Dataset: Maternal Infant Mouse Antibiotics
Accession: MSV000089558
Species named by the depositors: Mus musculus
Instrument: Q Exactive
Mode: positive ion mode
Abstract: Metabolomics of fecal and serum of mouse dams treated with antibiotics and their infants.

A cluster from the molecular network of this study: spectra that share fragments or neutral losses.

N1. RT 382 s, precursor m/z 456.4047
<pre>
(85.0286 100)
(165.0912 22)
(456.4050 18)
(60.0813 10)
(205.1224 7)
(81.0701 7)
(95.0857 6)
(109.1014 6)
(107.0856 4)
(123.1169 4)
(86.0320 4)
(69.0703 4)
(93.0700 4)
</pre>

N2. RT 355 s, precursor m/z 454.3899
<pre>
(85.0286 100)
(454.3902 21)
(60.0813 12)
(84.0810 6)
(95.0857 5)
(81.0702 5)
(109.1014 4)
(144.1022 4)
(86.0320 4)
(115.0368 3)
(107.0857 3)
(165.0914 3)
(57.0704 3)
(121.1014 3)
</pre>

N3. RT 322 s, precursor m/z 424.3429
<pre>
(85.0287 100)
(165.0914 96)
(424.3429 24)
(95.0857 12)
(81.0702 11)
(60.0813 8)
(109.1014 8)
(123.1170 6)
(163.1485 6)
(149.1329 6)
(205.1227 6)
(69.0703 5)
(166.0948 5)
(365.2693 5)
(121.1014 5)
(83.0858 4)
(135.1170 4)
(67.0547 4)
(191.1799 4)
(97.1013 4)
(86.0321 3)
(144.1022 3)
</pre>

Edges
N1 vs N3: delta m/z 32.0618, +C2H8
N1 vs N2: delta m/z 2.0148, +H2

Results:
N1: Fragment formulas: 205.1224 C13H17O2+, 165.0912 C10H13O2+, 85.0286 C4H5O2+, 60.0813 C3H10N+. [M+H]+ of CAR 20:0, C27H53NO4 (rule-based lipid annotation).
N3: [M+H]+ of CAR 18:2, C25H45NO4 (rule-based lipid annotation).
N2: Fragments are those of a acylcarnitine. Mass fits CAR 20:1, C27H51NO4, as [M+H]+. The chain is known only by its carbons and double bonds.
